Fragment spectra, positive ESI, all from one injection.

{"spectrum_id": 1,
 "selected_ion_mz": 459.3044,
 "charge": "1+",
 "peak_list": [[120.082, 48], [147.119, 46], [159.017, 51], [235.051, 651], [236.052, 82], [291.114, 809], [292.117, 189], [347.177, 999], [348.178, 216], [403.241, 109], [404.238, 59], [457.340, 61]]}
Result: Ion C28H44O3P+, likely [M+H]+ of C28H43O3P; structure open. Likely class: Benzene and substituted derivatives. RT = 9.4 min.
Structure candidates for C28H43O3P [M+H]+, most likely first: 49% bis(2,4-ditert-butylphenyl) hydrogen phosphite, CC(C)(C)c1ccc(OP(O)Oc2ccc(C(C)(C)C)cc2C(C)(C)C)c(C(C)(C)C)c1; 3% bis(3,5-ditert-butylphenyl) hydrogen phosphite, CC(C)(C)c1cc(OP(O)Oc2cc(C(C)(C)C)cc(C(C)(C)C)c2)cc(C(C)(C)C)c1; 3% bis(3,4-ditert-butylphenyl) hydrogen phosphite, CC(C)(C)c1ccc(OP(O)Oc2ccc(C(C)(C)C)c(C(C)(C)C)c2)cc1C(C)(C)C; 45% something else
Peak assignments: 347.177 = C20H28O3P+; 291.114 = C16H20O3P+; 235.051 = C12H12O3P+

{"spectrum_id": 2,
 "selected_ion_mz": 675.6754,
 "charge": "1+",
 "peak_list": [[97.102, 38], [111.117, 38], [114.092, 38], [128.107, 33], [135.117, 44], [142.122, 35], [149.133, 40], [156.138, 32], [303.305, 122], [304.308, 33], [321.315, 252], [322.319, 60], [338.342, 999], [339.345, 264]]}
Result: Composition C44H87N2O2+; not identified further. Likely class: Fatty Acyls. RT = 9.2 min.
Peak assignments: 338.342 = C22H44NO+; 321.315 = C22H41O+; 303.305 = C22H39+; 149.133 = C11H17+; 135.117 = C10H15+

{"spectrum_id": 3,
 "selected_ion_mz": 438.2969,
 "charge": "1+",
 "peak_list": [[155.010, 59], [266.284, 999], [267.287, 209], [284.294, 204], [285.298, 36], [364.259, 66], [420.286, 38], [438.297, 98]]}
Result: Lipid LPE O-16:1 (C21H44NO6P, [M+H]+), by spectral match. Belongs to ether lysophosphatidylethanolamine. RT = 6.6 min.
Peak assignments: 438.297 = precursor; 420.286 = C21H43NO5P+; 364.259 = C18H39NO4P+; 284.294 = C18H38NO+; 266.284 = C18H36N+; 155.010 = C3H8O5P+

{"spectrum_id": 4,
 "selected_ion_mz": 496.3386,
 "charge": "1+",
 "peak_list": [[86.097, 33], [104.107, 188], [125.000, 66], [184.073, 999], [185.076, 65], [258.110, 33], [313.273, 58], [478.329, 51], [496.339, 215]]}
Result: Lipid: LPC 16:0 (C24H50NO7P, [M+H]+). Branching and the place of the chain on the backbone are not determined. RT = 6.5 min.
Peak assignments: 496.339 = precursor; 478.329 = C24H49NO6P+; 313.273 = C19H37O3+; 184.073 = C5H15NO4P+; 125.000 = C2H6O4P+; 104.107 = C5H14NO+

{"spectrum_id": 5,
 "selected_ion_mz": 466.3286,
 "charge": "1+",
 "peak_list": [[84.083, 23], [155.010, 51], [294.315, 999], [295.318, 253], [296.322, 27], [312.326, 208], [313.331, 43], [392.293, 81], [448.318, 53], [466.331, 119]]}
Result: Ion C23H49NO6P+, likely [M+H]+ of C23H48NO6P; structure open. Likely class: Glycerophospholipids. RT = 7.2 min.
Structure candidates for C23H48NO6P [M+H]+, most likely first: 9% CCCCCCCCC=CCCCCCCCCNCCOP(=O)(O)OCC(O)CO (in silico); 91% something else
Peak assignments: 466.331 = precursor; 448.318 = C23H47NO5P+; 392.293 = C20H43NO4P+; 312.326 = C20H42NO+; 294.315 = C20H40N+; 155.010 = C3H8O5P+

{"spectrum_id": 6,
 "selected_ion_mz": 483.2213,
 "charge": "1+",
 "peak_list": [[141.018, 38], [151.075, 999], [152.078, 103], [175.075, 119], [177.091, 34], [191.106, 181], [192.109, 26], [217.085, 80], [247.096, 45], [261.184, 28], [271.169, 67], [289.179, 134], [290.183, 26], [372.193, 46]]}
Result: Ion C24H35O10+, likely [M+H]+ of C24H34O10; structure open. RT = 4.6 min.
Peak assignments: 289.179 = C18H25O3+; 271.169 = C18H23O2+; 247.096 = C14H15O4+; 217.085 = C13H13O3+; 191.106 = C12H15O2+; 175.075 = C11H11O2+; 151.075 = C9H11O2+

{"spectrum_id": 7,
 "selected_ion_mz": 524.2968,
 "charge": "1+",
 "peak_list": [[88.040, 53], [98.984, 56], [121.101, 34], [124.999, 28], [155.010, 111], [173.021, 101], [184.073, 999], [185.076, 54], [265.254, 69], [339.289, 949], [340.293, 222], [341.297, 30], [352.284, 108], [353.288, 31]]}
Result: Lipid LPS 18:1 (C24H46NO9P, [M+H]+); chains and positions are not fixed. RT = 6.5 min.
Peak assignments: 352.284 = C21H38NO3+; 339.289 = C21H39O3+; 265.254 = C18H33O+; 184.073 = C5H15NO4P+; 173.021 = C3H10O6P+; 155.010 = C3H8O5P+; 98.984 = H4O4P+; 88.040 = C3H6NO2+

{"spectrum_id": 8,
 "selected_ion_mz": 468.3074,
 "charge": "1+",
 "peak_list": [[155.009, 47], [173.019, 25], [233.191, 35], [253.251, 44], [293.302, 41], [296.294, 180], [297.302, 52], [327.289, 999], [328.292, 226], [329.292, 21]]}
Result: LPE 17:0, C22H46NO7P, [M+H]+; lysophosphatidylethanolamine by its class-specific fragments. RT = 6.8 min.
Peak assignments: 327.289 = C20H39O3+; 296.294 = C19H38NO+

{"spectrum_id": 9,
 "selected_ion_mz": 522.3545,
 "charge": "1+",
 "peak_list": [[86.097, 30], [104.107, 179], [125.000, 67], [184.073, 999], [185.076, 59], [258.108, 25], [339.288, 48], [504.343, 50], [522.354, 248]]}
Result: Lipid: LPC 18:1 (C26H52NO7P, [M+H]+). Double-bond position and branching are not determined. RT = 6.7 min.
Peak assignments: 522.354 = precursor; 504.343 = C26H51NO6P+; 339.288 = C21H39O3+; 184.073 = C5H15NO4P+; 125.000 = C2H6O4P+; 104.107 = C5H14NO+

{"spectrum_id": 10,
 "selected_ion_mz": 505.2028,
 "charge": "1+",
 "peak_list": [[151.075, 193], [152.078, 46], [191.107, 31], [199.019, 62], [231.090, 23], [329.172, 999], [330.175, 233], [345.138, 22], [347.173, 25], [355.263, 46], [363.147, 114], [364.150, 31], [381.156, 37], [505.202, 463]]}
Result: Ion C24H34NaO10+, likely [M+Na]+ of C24H34O10; structure open. RT = 4.6 min.
Peak assignments: 505.202 = precursor; 329.172 = C18H26NaO4+; 151.075 = C9H11O2+

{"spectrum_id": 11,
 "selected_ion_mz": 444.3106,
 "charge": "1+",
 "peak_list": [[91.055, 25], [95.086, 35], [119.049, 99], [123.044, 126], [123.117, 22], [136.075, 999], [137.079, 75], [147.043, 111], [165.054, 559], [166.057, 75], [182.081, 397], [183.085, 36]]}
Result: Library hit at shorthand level: FA 18:2 amide of tyrosine | C27H41NO4 | [M+H]+. (N-acyl amide). RT = 7.3 min.
Peak assignments: 182.081 = C9H12NO3+; 165.054 = C9H9O3+; 147.043 = C9H7O2+; 136.075 = C8H10NO+; 123.117 = C9H15+; 123.044 = C7H7O2+; 119.049 = C8H7O+; 95.086 = C7H11+; 91.055 = C7H7+

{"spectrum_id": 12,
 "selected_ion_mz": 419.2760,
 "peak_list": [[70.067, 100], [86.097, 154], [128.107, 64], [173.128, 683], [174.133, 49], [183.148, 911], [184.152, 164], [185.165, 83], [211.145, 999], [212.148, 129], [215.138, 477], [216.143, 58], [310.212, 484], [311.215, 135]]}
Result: Not annotated. RT = 4.3 min

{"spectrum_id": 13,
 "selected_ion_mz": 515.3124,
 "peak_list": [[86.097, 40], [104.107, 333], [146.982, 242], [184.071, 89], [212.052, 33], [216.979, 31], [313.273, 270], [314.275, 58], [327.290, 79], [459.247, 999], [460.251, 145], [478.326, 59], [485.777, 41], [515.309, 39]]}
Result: No annotation. RT = 6.5 min

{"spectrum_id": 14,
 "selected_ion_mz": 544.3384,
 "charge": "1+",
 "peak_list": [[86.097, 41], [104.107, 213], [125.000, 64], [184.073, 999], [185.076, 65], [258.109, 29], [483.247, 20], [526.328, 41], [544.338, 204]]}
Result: Level 3: LPC 20:4 | C28H50NO7P | [M+H]+. Double-bond position and branching are not determined. RT = 6.3 min.
Peak assignments: 544.338 = precursor; 526.328 = C28H49NO6P+; 184.073 = C5H15NO4P+; 125.000 = C2H6O4P+; 104.107 = C5H14NO+; 86.097 = C5H12N+

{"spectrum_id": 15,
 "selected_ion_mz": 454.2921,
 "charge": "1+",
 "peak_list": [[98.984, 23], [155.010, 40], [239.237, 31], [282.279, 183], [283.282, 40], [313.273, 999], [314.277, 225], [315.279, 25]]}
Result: Fragments are those of a lysophosphatidylethanolamine. Mass fits LPE 16:0, C21H44NO7P, as [M+H]+. RT = 6.5 min.
Peak assignments: 313.273 = C19H37O3+; 282.279 = C18H36NO+; 155.010 = C3H8O5P+

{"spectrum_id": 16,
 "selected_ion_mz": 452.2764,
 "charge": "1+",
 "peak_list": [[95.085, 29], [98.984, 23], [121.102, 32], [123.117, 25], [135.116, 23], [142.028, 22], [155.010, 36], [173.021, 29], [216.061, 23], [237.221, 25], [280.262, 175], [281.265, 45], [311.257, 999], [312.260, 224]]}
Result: lysophosphatidylethanolamine; LPE 16:1; C21H42NO7P; [M+H]+. The chain is known only by its carbons and double bonds. RT = 6.0 min.
Peak assignments: 311.257 = C19H35O3+; 280.262 = C18H34NO+

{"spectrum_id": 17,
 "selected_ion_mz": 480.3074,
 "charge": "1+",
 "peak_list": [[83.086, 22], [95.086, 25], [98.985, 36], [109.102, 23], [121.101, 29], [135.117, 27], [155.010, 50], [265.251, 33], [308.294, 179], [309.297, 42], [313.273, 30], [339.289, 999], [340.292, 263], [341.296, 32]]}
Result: Fragments are those of a lysophosphatidylethanolamine. Mass fits LPE 18:1, C23H46NO7P, as [M+H]+. Double-bond position and branching are not determined. RT = 6.6 min.
Peak assignments: 339.289 = C21H39O3+; 308.294 = C20H38NO+; 155.010 = C3H8O5P+

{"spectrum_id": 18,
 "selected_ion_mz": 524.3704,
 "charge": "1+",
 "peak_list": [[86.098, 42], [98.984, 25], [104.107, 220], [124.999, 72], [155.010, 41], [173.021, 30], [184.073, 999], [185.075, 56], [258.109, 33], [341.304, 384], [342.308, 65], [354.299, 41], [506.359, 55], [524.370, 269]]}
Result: Level 3: LPC 18:0 | C26H54NO7P | [M+H]+. Branching and the place of the chain on the backbone are not determined. RT = 7.1 min.
Peak assignments: 524.370 = precursor; 506.359 = C26H53NO6P+; 354.299 = C21H40NO3+; 341.304 = C21H41O3+; 184.073 = C5H15NO4P+; 155.010 = C3H8O5P+; 124.999 = C2H6O4P+; 104.107 = C5H14NO+

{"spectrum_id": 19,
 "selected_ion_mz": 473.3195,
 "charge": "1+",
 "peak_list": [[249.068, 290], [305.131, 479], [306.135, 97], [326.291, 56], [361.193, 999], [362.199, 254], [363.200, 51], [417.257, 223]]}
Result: Ion C29H46O3P+, likely [M+H]+ of C29H45O3P; structure open. Likely class: Benzene and substituted derivatives. RT = 9.3 min.
Structure candidates for C29H45O3P [M+H]+, most likely first: 25% CC(C)(C)c1ccc(OP(C)(=O)Oc2ccc(C(C)(C)C)cc2C(C)(C)C)c(C(C)(C)C)c1; 14% bis(2,4-ditert-butylphenyl) methyl phosphite, COP(Oc1ccc(C(C)(C)C)cc1C(C)(C)C)Oc1ccc(C(C)(C)C)cc1C(C)(C)C; 11% Cc1cc(C(C)(C)C)c(OP(O)Oc2ccc(C(C)(C)C)cc2C(C)(C)C)c(C(C)(C)C)c1; 50% something else
Peak assignments: 361.193 = C21H30O3P+; 305.131 = C17H22O3P+; 249.068 = C13H14O3P+

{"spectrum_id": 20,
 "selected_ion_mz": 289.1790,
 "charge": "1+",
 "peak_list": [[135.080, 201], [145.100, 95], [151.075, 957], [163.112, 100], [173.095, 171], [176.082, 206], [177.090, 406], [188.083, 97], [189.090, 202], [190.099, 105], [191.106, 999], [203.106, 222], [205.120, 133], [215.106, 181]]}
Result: Composition C18H25O3+; not identified further. RT = 4.6 min.
Peak assignments: 215.106 = C14H15O2+; 203.106 = C13H15O2+; 191.106 = C12H15O2+; 190.099 = C12H14O2+•; 177.090 = C11H13O2+; 176.082 = C11H12O2+•; 173.095 = C12H13O+; 163.112 = C11H15O+; 151.075 = C9H11O2+; 145.100 = C11H13+; 135.080 = C9H11O+

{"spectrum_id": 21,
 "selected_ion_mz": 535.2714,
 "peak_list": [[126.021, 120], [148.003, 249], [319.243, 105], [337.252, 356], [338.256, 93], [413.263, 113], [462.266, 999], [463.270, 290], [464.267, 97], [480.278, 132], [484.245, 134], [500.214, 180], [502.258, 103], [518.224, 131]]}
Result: No confident match or formula. RT = 4.3 min

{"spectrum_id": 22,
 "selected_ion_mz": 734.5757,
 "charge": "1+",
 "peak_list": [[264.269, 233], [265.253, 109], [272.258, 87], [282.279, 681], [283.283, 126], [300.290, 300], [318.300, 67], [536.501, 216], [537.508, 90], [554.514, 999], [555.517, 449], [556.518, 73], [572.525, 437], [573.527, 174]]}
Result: Ion C40H80NO10+, likely [M+H]+ of C40H79NO10; structure open. Likely class: Sphingolipids. RT = 9.4 min.
Peak assignments: 572.525 = C34H70NO5+; 554.514 = C34H68NO4+; 536.501 = C34H66NO3+; 318.300 = C18H40NO3+; 300.290 = C18H38NO2+; 282.279 = C18H36NO+; 272.258 = C16H34NO2+; 265.253 = C18H33O+; 264.269 = C18H34N+

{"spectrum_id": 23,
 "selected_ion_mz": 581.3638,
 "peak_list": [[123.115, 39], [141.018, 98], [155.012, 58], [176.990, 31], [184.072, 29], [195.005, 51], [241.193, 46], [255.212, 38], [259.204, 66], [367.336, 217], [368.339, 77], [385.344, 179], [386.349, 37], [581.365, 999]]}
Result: Unknown. RT = 6.8 min

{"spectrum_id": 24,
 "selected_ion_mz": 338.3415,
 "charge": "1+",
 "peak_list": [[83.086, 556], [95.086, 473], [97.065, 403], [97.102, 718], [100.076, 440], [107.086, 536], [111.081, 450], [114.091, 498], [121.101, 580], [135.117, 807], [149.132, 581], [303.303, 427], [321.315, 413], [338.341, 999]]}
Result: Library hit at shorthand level: FA 22:1 amide | C22H43NO | [M+H]+. The chain is known only by its carbons and double bonds. (fatty acid amide). RT = 9.2 min.
Peak assignments: 338.341 = precursor; 321.315 = C22H41O+; 303.303 = C22H39+; 149.132 = C11H17+; 135.117 = C10H15+; 121.101 = C9H13+; 114.091 = C6H12NO+; 111.081 = C7H11O+; 107.086 = C8H11+; 100.076 = C5H10NO+; 97.102 = C7H13+; 97.065 = C6H9O+; 95.086 = C7H11+

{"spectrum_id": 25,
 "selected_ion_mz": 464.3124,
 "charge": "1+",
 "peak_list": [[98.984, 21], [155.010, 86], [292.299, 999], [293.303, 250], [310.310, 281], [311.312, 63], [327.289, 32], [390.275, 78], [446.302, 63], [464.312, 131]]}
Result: Ion C23H47NO6P+, likely [M+H]+ of C23H46NO6P; structure open. Likely class: Glycerophospholipids. RT = 6.8 min.
Structure candidates for C23H46NO6P [M+H]+, most likely first: 14% CCCCCC=CCC=CCCCCCCCCNCCOP(=O)(O)OCC(O)CO (in silico); 86% something else
Peak assignments: 464.312 = precursor; 446.302 = C23H45NO5P+; 390.275 = C20H41NO4P+; 310.310 = C20H40NO+; 292.299 = C20H38N+; 155.010 = C3H8O5P+

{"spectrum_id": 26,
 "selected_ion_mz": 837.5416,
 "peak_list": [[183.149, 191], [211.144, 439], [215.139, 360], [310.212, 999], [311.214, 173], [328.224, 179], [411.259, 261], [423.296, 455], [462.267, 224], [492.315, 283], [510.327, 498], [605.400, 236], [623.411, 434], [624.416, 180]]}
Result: No confident match or formula. RT = 4.3 min

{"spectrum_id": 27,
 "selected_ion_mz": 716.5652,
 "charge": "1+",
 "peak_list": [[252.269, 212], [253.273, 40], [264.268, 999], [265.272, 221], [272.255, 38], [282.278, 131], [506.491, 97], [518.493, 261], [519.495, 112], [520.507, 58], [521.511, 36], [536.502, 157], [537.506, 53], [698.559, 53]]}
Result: Ion C40H78NO9+, likely [M+H]+ of C40H77NO9; structure open. Likely class: Sphingolipids. RT = 9.7 min.
Peak assignments: 698.559 = C40H76NO8+; 536.502 = C34H66NO3+; 520.507 = C34H66NO2+; 518.493 = C34H64NO2+; 506.491 = C33H64NO2+; 282.278 = C18H36NO+; 264.268 = C18H34N+; 252.269 = C17H34N+

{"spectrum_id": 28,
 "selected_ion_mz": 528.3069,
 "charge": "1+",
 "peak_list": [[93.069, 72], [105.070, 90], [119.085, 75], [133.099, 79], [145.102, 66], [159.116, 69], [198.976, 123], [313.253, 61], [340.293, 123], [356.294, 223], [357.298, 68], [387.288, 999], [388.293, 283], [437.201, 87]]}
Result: Lipid: LPE 22:5 (C27H46NO7P, [M+H]+). RT = 6.6 min.
Peak assignments: 387.288 = C25H39O3+; 356.294 = C24H38NO+; 313.253 = C22H33O+; 119.085 = C9H11+; 105.070 = C8H9+; 93.069 = C7H9+

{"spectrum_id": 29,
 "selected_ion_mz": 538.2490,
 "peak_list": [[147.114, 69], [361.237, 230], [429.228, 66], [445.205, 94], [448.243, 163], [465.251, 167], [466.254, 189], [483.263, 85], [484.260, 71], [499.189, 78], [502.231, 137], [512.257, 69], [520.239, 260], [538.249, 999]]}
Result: Not annotated. RT = 4.9 min

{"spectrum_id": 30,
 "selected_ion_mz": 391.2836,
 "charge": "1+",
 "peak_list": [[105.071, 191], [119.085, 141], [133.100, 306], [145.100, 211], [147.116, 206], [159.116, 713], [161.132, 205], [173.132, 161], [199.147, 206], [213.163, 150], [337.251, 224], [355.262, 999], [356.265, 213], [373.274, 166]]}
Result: Ion C24H39O4+, likely [M+H]+ of C24H38O4; structure open. Likely class: Steroids and steroid derivatives. RT = 5.0 min.
Structure candidates, most likely first: 16% CC(CCC(=O)O)C1CCC2C3CC(=O)C4CC(O)CCC4(C)C3CCC12C as [M+H]+; 6% 3beta,7beta-Dihydroxychol-5-en-24-oic Acid, CC(CCC(=O)O)C1CCC2C3C(O)C=C4CC(O)CCC4(C)C3CCC12C as [M+H]+; 4% Muricholic acid, CC(CCC(=O)O)C1CCC2C3C(O)C(O)C4CC(O)CCC4(C)C3CCC12C as [M+H-H2O]+; 4% 12alpha-hydroxy-3-oxo-5beta-cholan-24-oate, CC(CCC(=O)O)C1CCC2C3CCC4CC(=O)CCC4(C)C3CC(O)C12C as [M+H]+; 70% something else
Peak assignments: 373.274 = C24H37O3+; 355.262 = C24H35O2+; 337.251 = C24H33O+; 213.163 = C16H21+; 173.132 = C13H17+; 161.132 = C12H17+; 159.116 = C12H15+; 147.116 = C11H15+; 145.100 = C11H13+; 133.100 = C10H13+; 119.085 = C9H11+; 105.071 = C8H9+

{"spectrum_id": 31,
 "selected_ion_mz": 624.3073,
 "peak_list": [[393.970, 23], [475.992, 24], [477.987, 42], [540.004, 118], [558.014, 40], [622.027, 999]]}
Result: Unknown. RT = 4.4 min

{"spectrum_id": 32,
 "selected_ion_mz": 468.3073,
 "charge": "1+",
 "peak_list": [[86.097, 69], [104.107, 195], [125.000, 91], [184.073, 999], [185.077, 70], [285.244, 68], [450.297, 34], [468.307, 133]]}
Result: Level 3: LPC 14:0 | C22H46NO7P | [M+H]+. Branching and the place of the chain on the backbone are not determined. RT = 5.9 min.
Peak assignments: 468.307 = precursor; 184.073 = C5H15NO4P+; 125.000 = C2H6O4P+; 104.107 = C5H14NO+; 86.097 = C5H12N+

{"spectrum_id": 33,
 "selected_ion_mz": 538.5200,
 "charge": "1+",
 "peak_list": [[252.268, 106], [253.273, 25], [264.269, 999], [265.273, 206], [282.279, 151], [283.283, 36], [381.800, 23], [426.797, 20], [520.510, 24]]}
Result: Cer 18:1;O2/16:0, C34H67NO3, [M+H]+; ceramide by its class-specific fragments. Double-bond positions are not determined. RT = 10.9 min.
Peak assignments: 282.279 = C18H36NO+; 264.269 = C18H34N+; 252.268 = C17H34N+

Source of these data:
Organism: Mus musculus
MS platform: impact
Preparation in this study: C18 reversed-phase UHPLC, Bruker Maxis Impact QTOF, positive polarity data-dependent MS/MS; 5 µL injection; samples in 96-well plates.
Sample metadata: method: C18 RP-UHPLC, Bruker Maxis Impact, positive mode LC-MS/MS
